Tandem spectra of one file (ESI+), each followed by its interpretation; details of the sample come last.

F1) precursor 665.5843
70.065 23 C4H8N+
115.086 100 C5H11N2O+
116.070 20 C5H10NO2+
116.089 6
133.097 7 C5H13N2O2+
237.221 5 C16H29O+
351.302 9
352.285 12 C21H38NO3+
369.312 6 C21H41N2O3+
665.583 76 C40H77N2O5+ precursor
-> Ion C40H77N2O5+, likely [M+H]+ of C40H76N2O5; structure open. Likely class: Carboxylic acids and derivatives. Observed at 949 s.
Structure candidates for C40H76N2O5 [M+H]+, most likely first: CCCCCCCCCCCCCC(CC(=O)NC(CCCN)C(=O)O)OC(=O)CCCCCCCCCC1CC1CCCCCC 47% | CCCCCCCCCC=CCCCCCCCC(=O)OC(CCCCCCCC)CCCCCCC(=O)NC(CCCN)C(=O)O 12% | CCCCCCC=CCCCCCCCC(=O)OC(CCCCCCCCCC)CCCCCCCC(=O)NC(CCCN)C(=O)O 3% | not listed 38%

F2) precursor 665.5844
70.065 20 C4H8N+
115.086 100 C5H11N2O+
116.070 21 C5H10NO2+
116.090 5
133.097 8 C5H13N2O2+
333.291 6 C21H37N2O+
351.302 10 C21H39N2O2+
352.286 12 C24H36N2+•
369.311 6 C21H41N2O3+
665.582 84 C40H77N2O5+ precursor
-> Ion C40H77N2O5+, likely [M+H]+ of C40H76N2O5; structure open. Observed at 950 s.
Structure candidates for C40H76N2O5 [M+H]+, most likely first: CCCCCCCCCCCCCC(CC(=O)NC(CCCN)C(=O)O)OC(=O)CCCCCCCCCC1CC1CCCCCC 47% | CCCCCCCCCC=CCCCCCCCC(=O)OC(CCCCCCCC)CCCCCCC(=O)NC(CCCN)C(=O)O 12% | CCCCCCC=CCCCCCCCC(=O)OC(CCCCCCCCCC)CCCCCCCC(=O)NC(CCCN)C(=O)O 3% | not listed 38%

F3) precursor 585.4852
70.065 21 C4H8N+
97.100 5 C7H13+
115.086 100 C5H11N2O+
116.071 32 C5H10NO2+
133.097 6 C5H13N2O2+
159.077 6 C6H11N2O3+
351.301 5 C21H39N2O2+
352.285 12 C21H38NO3+
585.483 90 C33H65N2O6+ precursor
-> Best ion formula, uncertain: C33H65N2O6+. Likely class: Carboxylic acids and derivatives. Observed at 953 s.

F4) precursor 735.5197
83.085 11 C6H11+
95.085 13 C7H11+
97.101 8 C7H13+
101.071 10
109.101 12 C8H13+
123.116 8 C9H15+
313.274 8 C19H37O3+
325.275 9 C20H37O3+
563.503 100 C36H67O4+
564.507 43
-> Ion C39H76O10P+, likely [M+H]+ of C39H75O10P; structure open. Likely class: Glycerophospholipids. Observed at 953 s.

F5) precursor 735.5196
81.070 11 C6H9+
83.085 10 C6H11+
85.101 9 C6H13+
95.085 19 C7H11+
97.101 9 C7H13+
101.070 10
135.117 9 C10H15+
325.274 10 C20H37O3+
563.502 100 C36H67O4+
564.506 36
-> Ion C39H76O10P+, likely [M+H]+ of C39H75O10P; structure open. Likely class: Glycerophospholipids. Observed at 954 s.

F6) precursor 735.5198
83.086 10 C6H11+
95.085 14 C7H11+
97.101 7 C7H13+
109.101 10 C8H13+
313.275 7
325.274 10 C20H37O3+
381.296 10
563.503 100 C36H67O4+
564.507 44
565.508 8
-> Ion C39H76O10P+, likely [M+H]+ of C39H75O10P; structure open. Observed at 956 s.

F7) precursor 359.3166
81.070 21 C6H9+
83.085 16 C6H11+
85.101 26 C6H13+
95.086 47 C7H11+
97.101 21 C7H13+
109.101 22 C8H13+
267.268 87 C18H35O+ (loss of C3H8O3)
268.272 15
341.305 100 C21H41O3+ (loss of H2O)
342.309 19
-> C21H42O4, [M+H]+: MG 18:0 or an isomer (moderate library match). Observed at 959 s.

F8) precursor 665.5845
70.065 21 C4H8N+
115.086 100 C5H11N2O+
116.070 20 C5H10NO2+
116.090 6
133.096 7 C5H13N2O2+
237.222 5
351.300 8 C21H39N2O2+
352.285 12 C21H38NO3+
369.311 5 C21H41N2O3+
665.581 78 C40H77N2O5+ precursor
-> Ion C40H77N2O5+, likely [M+H]+ of C40H76N2O5; structure open. Observed at 962 s.
Structure candidates for C40H76N2O5 [M+H]+, most likely first: CCCCCCCCCCCCCC(CC(=O)NC(CCCN)C(=O)O)OC(=O)CCCCCCCCCC1CC1CCCCCC 47% | CCCCCCCCCC=CCCCCCCCC(=O)OC(CCCCCCCC)CCCCCCC(=O)NC(CCCN)C(=O)O 12% | CCCCCCC=CCCCCCCCC(=O)OC(CCCCCCCCCC)CCCCCCCC(=O)NC(CCCN)C(=O)O 3% | not listed 38%

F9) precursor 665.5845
70.065 21 C4H8N+
115.086 100 C5H11N2O+
116.071 18 C5H10NO2+
116.089 7
133.097 8 C5H13N2O2+
237.222 5
351.299 8 C21H39N2O2+
352.285 13 C21H38NO3+
369.312 6 C21H41N2O3+
665.583 80 C40H77N2O5+ precursor
-> Ion C40H77N2O5+, likely [M+H]+ of C40H76N2O5; structure open. Likely class: Carboxylic acids and derivatives. Observed at 964 s.
Structure candidates for C40H76N2O5 [M+H]+, most likely first: CCCCCCCCCCCCCC(CC(=O)NC(CCCN)C(=O)O)OC(=O)CCCCCCCCCC1CC1CCCCCC 47% | CCCCCCCCCC=CCCCCCCCC(=O)OC(CCCCCCCC)CCCCCCC(=O)NC(CCCN)C(=O)O 12% | CCCCCCC=CCCCCCCCC(=O)OC(CCCCCCCCCC)CCCCCCCC(=O)NC(CCCN)C(=O)O 3% | not listed 38%

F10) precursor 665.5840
70.065 20 C4H8N+
115.087 100 C5H11N2O+
116.071 21 C5H10NO2+
116.089 7
133.097 6 C5H13N2O2+
237.222 5 C16H29O+
351.300 8 C21H39N2O2+
352.285 9 C21H38NO3+
369.313 6
665.584 76 C40H77N2O5+ precursor
-> Ion C40H77N2O5+, likely [M+H]+ of C40H76N2O5; structure open. Likely class: Carboxylic acids and derivatives. Observed at 965 s.
Structure candidates for C40H76N2O5 [M+H]+, most likely first: CCCCCCCCCCCCCC(CC(=O)NC(CCCN)C(=O)O)OC(=O)CCCCCCCCCC1CC1CCCCCC 47% | CCCCCCCCCC=CCCCCCCCC(=O)OC(CCCCCCCC)CCCCCCC(=O)NC(CCCN)C(=O)O 12% | CCCCCCC=CCCCCCCCC(=O)OC(CCCCCCCCCC)CCCCCCCC(=O)NC(CCCN)C(=O)O 3% | not listed 38%

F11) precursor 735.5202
81.070 8 C6H9+
83.086 8 C6H11+
95.086 16 C7H11+
109.101 9 C8H13+
135.116 8 C10H15+
239.237 8 C16H31O+
325.274 10 C20H37O3+
563.504 100 C36H67O4+
564.507 38
565.512 8
-> Ion C39H76O10P+, likely [M+H]+ of C39H75O10P; structure open. Likely class: Glycerophospholipids. Observed at 967 s.

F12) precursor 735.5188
81.070 9 C6H9+
83.085 9 C6H11+
95.086 18 C7H11+
97.101 12 C7H13+
109.101 12 C8H13+
121.101 8 C9H13+
325.274 12 C20H37O3+
381.299 8 C23H41O4+
563.503 100 C36H67O4+
564.507 39
-> Ion C39H76O10P+, likely [M+H]+ of C39H75O10P; structure open. Likely class: Glycerophospholipids. Observed at 968 s.

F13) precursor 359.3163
71.085 18 C5H11+
81.070 22 C6H9+
85.101 28 C6H13+
95.085 51 C7H11+
97.101 21 C7H13+
109.101 29 C8H13+
123.117 16 C9H15+
267.268 91 C18H35O+ (loss of C3H8O3)
341.305 100 C21H41O3+ (loss of H2O)
342.308 21
-> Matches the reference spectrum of MG 18:0: C21H42O4, ion [M+H]+. Observed at 972 s.

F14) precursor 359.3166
71.085 18 C5H11+
81.070 24 C6H9+
85.101 32 C6H13+
95.085 52 C7H11+
97.101 22 C7H13+
109.101 29 C8H13+
267.268 88 C18H35O+ (loss of C3H8O3)
268.271 17
341.305 100 C21H41O3+ (loss of H2O)
342.308 22
-> [M+H]+ of MG 18:0, C21H42O4; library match, given at the level the spectrum supports. (monoacylglycerol). Observed at 973 s.

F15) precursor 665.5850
70.065 20 C4H8N+
115.086 100 C5H11N2O+
116.070 17 C5H10NO2+
116.088 5
133.097 7 C5H13N2O2+
333.289 5 C21H37N2O+
351.302 8
352.285 15 C21H38NO3+
369.311 7 C21H41N2O3+
665.582 78 C40H77N2O5+ precursor
-> Ion C40H77N2O5+, likely [M+H]+ of C40H76N2O5; structure open. Likely class: Carboxylic acids and derivatives. Observed at 977 s.
Structure candidates for C40H76N2O5 [M+H]+, most likely first: CCCCCCCCCCCCCC(CC(=O)NC(CCCN)C(=O)O)OC(=O)CCCCCCCCCC1CC1CCCCCC 47% | CCCCCCCCCC=CCCCCCCCC(=O)OC(CCCCCCCC)CCCCCCC(=O)NC(CCCN)C(=O)O 12% | CCCCCCC=CCCCCCCCC(=O)OC(CCCCCCCCCC)CCCCCCCC(=O)NC(CCCN)C(=O)O 3% | not listed 38%

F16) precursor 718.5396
81.069 15 C6H9+
85.101 10 C6H13+
95.085 31 C7H11+
97.101 12 C7H13+
109.101 15 C8H13+
135.117 10 C10H15+
341.306 16 C21H41O3+
563.503 100 C36H67O4+
564.507 41
718.539 83 C39H77NO8P+ precursor
-> The ion is C39H77NO8P+. Observed at 978 s.

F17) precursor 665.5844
70.065 25 C4H8N+
115.087 100 C5H11N2O+
116.071 21 C5H10NO2+
116.089 7
133.097 8 C5H13N2O2+
237.221 5 C16H29O+
351.302 8
352.286 11 C24H36N2+•
369.311 5 C21H41N2O3+
665.583 77 C40H77N2O5+ precursor
-> Ion C40H77N2O5+, likely [M+H]+ of C40H76N2O5; structure open. Observed at 979 s.
Structure candidates for C40H76N2O5 [M+H]+, most likely first: CCCCCCCCCCCCCC(CC(=O)NC(CCCN)C(=O)O)OC(=O)CCCCCCCCCC1CC1CCCCCC 47% | CCCCCCCCCC=CCCCCCCCC(=O)OC(CCCCCCCC)CCCCCCC(=O)NC(CCCN)C(=O)O 12% | CCCCCCC=CCCCCCCCC(=O)OC(CCCCCCCCCC)CCCCCCCC(=O)NC(CCCN)C(=O)O 3% | not listed 38%

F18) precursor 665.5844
70.065 22 C4H8N+
115.086 100 C5H11N2O+
116.070 17 C5H10NO2+
116.089 5
133.097 6 C5H13N2O2+
237.222 5 C16H29O+
351.302 8
352.286 10
369.312 6 C21H41N2O3+
665.582 72 C40H77N2O5+ precursor
-> Ion C40H77N2O5+, likely [M+H]+ of C40H76N2O5; structure open. Likely class: Carboxylic acids and derivatives. Observed at 980 s.
Structure candidates for C40H76N2O5 [M+H]+, most likely first: CCCCCCCCCCCCCC(CC(=O)NC(CCCN)C(=O)O)OC(=O)CCCCCCCCCC1CC1CCCCCC 47% | CCCCCCCCCC=CCCCCCCCC(=O)OC(CCCCCCCC)CCCCCCC(=O)NC(CCCN)C(=O)O 12% | CCCCCCC=CCCCCCCCC(=O)OC(CCCCCCCCCC)CCCCCCCC(=O)NC(CCCN)C(=O)O 3% | not listed 38%

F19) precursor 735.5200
83.086 11 C6H11+
95.086 15 C7H11+
109.101 14 C8H13+
313.275 9 C19H37O3+
325.274 11 C20H37O3+
381.297 33
557.443 8
563.504 100 C36H67O4+
564.507 40
565.510 9
-> Ion C39H76O10P+, likely [M+H]+ of C39H75O10P; structure open. Likely class: Glycerophospholipids. Observed at 982 s.

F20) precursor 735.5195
81.070 9 C6H9+
83.085 11 C6H11+
95.085 19 C7H11+
97.101 10 C7H13+
109.101 10 C8H13+
123.117 10 C9H15+
325.273 9 C20H37O3+
381.299 16 C23H41O4+
563.503 100 C36H67O4+
564.507 37
-> Ion C39H76O10P+, likely [M+H]+ of C39H75O10P; structure open. Likely class: Glycerophospholipids. Observed at 983 s.

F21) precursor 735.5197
81.070 8 C6H9+
95.085 16 C7H11+
97.101 9 C7H13+
109.101 8 C8H13+
313.275 8
325.275 12
381.298 6 C23H41O4+
563.503 100 C36H67O4+
564.506 43
565.509 10
-> Ion C39H76O10P+, likely [M+H]+ of C39H75O10P; structure open. Likely class: Glycerophospholipids. Observed at 985 s.

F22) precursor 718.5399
81.070 13 C6H9+
83.085 13 C6H11+
95.085 23 C7H11+
97.101 11 C7H13+
109.101 13 C8H13+
135.116 11 C10H15+
239.237 9 C16H31O+
563.503 100 C36H67O4+
564.507 34
718.537 75 C39H77NO8P+ precursor
-> The ion is C39H77NO8P+. Likely class: Glycerophospholipids. Observed at 991 s.

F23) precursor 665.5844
70.065 19 C4H8N+
115.087 100 C5H11N2O+
116.070 21 C5H10NO2+
116.090 6
133.097 9 C5H13N2O2+
351.302 9
352.286 14 C24H36N2+•
353.289 4
369.311 5 C21H41N2O3+
665.583 78 C40H77N2O5+ precursor
-> Ion C40H77N2O5+, likely [M+H]+ of C40H76N2O5; structure open. Observed at 992 s.
Structure candidates for C40H76N2O5 [M+H]+, most likely first: CCCCCCCCCCCCCC(CC(=O)NC(CCCN)C(=O)O)OC(=O)CCCCCCCCCC1CC1CCCCCC 47% | CCCCCCCCCC=CCCCCCCCC(=O)OC(CCCCCCCC)CCCCCCC(=O)NC(CCCN)C(=O)O 12% | CCCCCCC=CCCCCCCCC(=O)OC(CCCCCCCCCC)CCCCCCCC(=O)NC(CCCN)C(=O)O 3% | not listed 38%

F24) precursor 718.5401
81.070 16 C6H9+
83.085 13 C6H11+
85.102 8 C6H13+
95.085 25 C7H11+
97.102 12 C7H13+
109.101 15 C8H13+
239.239 10
563.503 100 C36H67O4+
564.507 36
718.538 78 C39H77NO8P+ precursor
-> The ion is C39H77NO8P+. Observed at 992 s.

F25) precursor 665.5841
70.065 22 C4H8N+
115.086 100 C5H11N2O+
116.071 17 C5H10NO2+
116.089 6
133.097 8 C5H13N2O2+
237.222 4 C16H29O+
351.302 8
352.285 11 C21H38NO3+
369.311 7 C21H41N2O3+
665.582 73 C40H77N2O5+ precursor
-> Ion C40H77N2O5+, likely [M+H]+ of C40H76N2O5; structure open. Likely class: Carboxylic acids and derivatives. Observed at 994 s.
Structure candidates for C40H76N2O5 [M+H]+, most likely first: CCCCCCCCCCCCCC(CC(=O)NC(CCCN)C(=O)O)OC(=O)CCCCCCCCCC1CC1CCCCCC 47% | CCCCCCCCCC=CCCCCCCCC(=O)OC(CCCCCCCC)CCCCCCC(=O)NC(CCCN)C(=O)O 12% | CCCCCCC=CCCCCCCCC(=O)OC(CCCCCCCCCC)CCCCCCCC(=O)NC(CCCN)C(=O)O 3% | not listed 38%

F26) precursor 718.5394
81.070 12 C6H9+
83.085 15 C6H11+
85.101 10 C6H13+
95.085 31 C7H11+
97.101 12 C7H13+
109.101 19 C8H13+
121.101 12 C9H13+
563.503 100 C36H67O4+
564.508 33
718.537 78 C39H77NO8P+ precursor
-> The ion is C39H77NO8P+. Likely class: Glycerophospholipids. Observed at 994 s.

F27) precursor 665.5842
70.065 22 C4H8N+
115.086 100 C5H11N2O+
116.070 17 C5H10NO2+
116.089 5
133.097 7 C5H13N2O2+
237.222 4
351.300 10 C21H39N2O2+
352.285 12 C21H38NO3+
369.313 6
665.581 74 C40H77N2O5+ precursor
-> Ion C40H77N2O5+, likely [M+H]+ of C40H76N2O5; structure open. Likely class: Carboxylic acids and derivatives. Observed at 995 s.
Structure candidates for C40H76N2O5 [M+H]+, most likely first: CCCCCCCCCCCCCC(CC(=O)NC(CCCN)C(=O)O)OC(=O)CCCCCCCCCC1CC1CCCCCC 47% | CCCCCCCCCC=CCCCCCCCC(=O)OC(CCCCCCCC)CCCCCCC(=O)NC(CCCN)C(=O)O 12% | CCCCCCC=CCCCCCCCC(=O)OC(CCCCCCCCCC)CCCCCCCC(=O)NC(CCCN)C(=O)O 3% | not listed 38%

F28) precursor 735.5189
81.070 8 C6H9+
83.085 11 C6H11+
95.086 18 C7H11+
109.101 10 C8H13+
121.100 7 C9H13+
251.236 7 C17H31O+
313.276 8
325.273 11 C20H37O3+
563.504 100 C36H67O4+
564.506 35
-> Ion C39H76O10P+, likely [M+H]+ of C39H75O10P; structure open. Likely class: Glycerophospholipids. Observed at 998 s.

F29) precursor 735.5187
81.070 8 C6H9+
83.085 8 C6H11+
85.101 8 C6H13+
95.086 16 C7H11+
97.101 11 C7H13+
109.101 9 C8H13+
313.275 8
563.503 100 C36H67O4+
564.506 38
565.512 8
-> Ion C39H76O10P+, likely [M+H]+ of C39H75O10P; structure open. Likely class: Glycerophospholipids. Observed at 999 s.

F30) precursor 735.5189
81.070 10 C6H9+
83.085 10 C6H11+
95.085 19 C7H11+
97.101 9 C7H13+
109.101 9 C8H13+
251.236 9 C17H31O+
313.274 8 C19H37O3+
325.274 13 C20H37O3+
563.504 100 C36H67O4+
564.506 38
-> Ion C39H76O10P+, likely [M+H]+ of C39H75O10P; structure open. Likely class: Glycerophospholipids. Observed at 1001 s.

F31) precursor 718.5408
81.070 13 C6H9+
83.086 12 C6H11+
95.085 23 C7H11+
97.101 11 C7H13+
109.101 18 C8H13+
135.117 10 C10H15+
239.239 10
563.504 100 C36H67O4+
564.508 38
718.538 80 C39H77NO8P+ precursor
-> The ion is C39H77NO8P+. Observed at 1006 s.

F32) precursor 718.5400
81.070 12 C6H9+
83.086 11 C6H11+
85.101 8 C6H13+
95.086 21 C7H11+
97.101 10 C7H13+
109.101 15 C8H13+
239.237 12 C16H31O+
563.503 100 C36H67O4+
564.507 38
718.537 76 C39H77NO8P+ precursor
-> The ion is C39H77NO8P+. Likely class: Glycerophospholipids. Observed at 1007 s.

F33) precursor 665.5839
70.065 22 C4H8N+
115.087 100 C5H11N2O+
116.070 18 C5H10NO2+
116.089 6
133.097 7 C5H13N2O2+
237.222 6
351.301 8 C21H39N2O2+
352.285 10 C21H38NO3+
369.312 5 C21H41N2O3+
665.583 70 C40H77N2O5+ precursor
-> Ion C40H77N2O5+, likely [M+H]+ of C40H76N2O5; structure open. Likely class: Carboxylic acids and derivatives. Observed at 1008 s.
Structure candidates for C40H76N2O5 [M+H]+, most likely first: CCCCCCCCCCCCCC(CC(=O)NC(CCCN)C(=O)O)OC(=O)CCCCCCCCCC1CC1CCCCCC 47% | CCCCCCCCCC=CCCCCCCCC(=O)OC(CCCCCCCC)CCCCCCC(=O)NC(CCCN)C(=O)O 12% | CCCCCCC=CCCCCCCCC(=O)OC(CCCCCCCCCC)CCCCCCCC(=O)NC(CCCN)C(=O)O 3% | not listed 38%

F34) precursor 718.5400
81.070 15 C6H9+
83.085 12 C6H11+
85.101 12 C6H13+
95.085 26 C7H11+
97.101 13 C7H13+
109.101 20 C8H13+
121.101 11 C9H13+
563.503 100 C36H67O4+
564.507 39
718.537 83 C39H77NO8P+ precursor
-> The ion is C39H77NO8P+. Likely class: Glycerophospholipids. Observed at 1009 s.

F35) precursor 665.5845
70.065 21 C4H8N+
115.086 100 C5H11N2O+
116.070 18 C5H10NO2+
116.090 6
133.097 9 C5H13N2O2+
333.290 5 C21H37N2O+
351.301 7 C21H39N2O2+
352.285 11 C21H38NO3+
369.311 6 C21H41N2O3+
665.582 74 C40H77N2O5+ precursor
-> Ion C40H77N2O5+, likely [M+H]+ of C40H76N2O5; structure open. Likely class: Carboxylic acids and derivatives. Observed at 1009 s.
Structure candidates for C40H76N2O5 [M+H]+, most likely first: CCCCCCCCCCCCCC(CC(=O)NC(CCCN)C(=O)O)OC(=O)CCCCCCCCCC1CC1CCCCCC 47% | CCCCCCCCCC=CCCCCCCCC(=O)OC(CCCCCCCC)CCCCCCC(=O)NC(CCCN)C(=O)O 12% | CCCCCCC=CCCCCCCCC(=O)OC(CCCCCCCCCC)CCCCCCCC(=O)NC(CCCN)C(=O)O 3% | not listed 38%

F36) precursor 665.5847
70.065 20 C4H8N+
115.086 100 C5H11N2O+
116.070 19 C5H10NO2+
116.090 7
133.097 7 C5H13N2O2+
237.221 6 C16H29O+
351.301 9 C21H39N2O2+
352.285 13 C21H38NO3+
369.312 5
665.582 78 C40H77N2O5+ precursor
-> Ion C40H77N2O5+, likely [M+H]+ of C40H76N2O5; structure open. Likely class: Carboxylic acids and derivatives. Observed at 1010 s.
Structure candidates for C40H76N2O5 [M+H]+, most likely first: CCCCCCCCCCCCCC(CC(=O)NC(CCCN)C(=O)O)OC(=O)CCCCCCCCCC1CC1CCCCCC 47% | CCCCCCCCCC=CCCCCCCCC(=O)OC(CCCCCCCC)CCCCCCC(=O)NC(CCCN)C(=O)O 12% | CCCCCCC=CCCCCCCCC(=O)OC(CCCCCCCCCC)CCCCCCCC(=O)NC(CCCN)C(=O)O 3% | not listed 38%

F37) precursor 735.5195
81.070 7 C6H9+
83.085 9 C6H11+
95.085 16 C7H11+
97.101 10 C7H13+
109.101 8 C8H13+
313.274 10 C19H37O3+
325.273 10 C20H37O3+
563.502 100 C36H67O4+
564.506 39
565.508 7
-> Ion C39H76O10P+, likely [M+H]+ of C39H75O10P; structure open. Likely class: Glycerophospholipids. Observed at 1013 s.

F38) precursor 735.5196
83.085 10 C6H11+
85.101 8 C6H13+
95.086 12 C7H11+
109.101 13 C8H13+
239.236 7 C16H31O+
313.274 10 C19H37O3+
325.274 9 C20H37O3+
563.503 100 C36H67O4+
564.506 43
565.512 7
-> Ion C39H76O10P+, likely [M+H]+ of C39H75O10P; structure open. Likely class: Glycerophospholipids. Observed at 1015 s.

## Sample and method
Organism: Burkholderia
MS platform: impact
Medium: LB
Strain: Burkholderia cenocepacia K56-2
Extract: ethyl acetate
Genotype: wild type
Data set: Burkholderia trimethoprim LB
Tags: Burkholderia, Trimethoprim
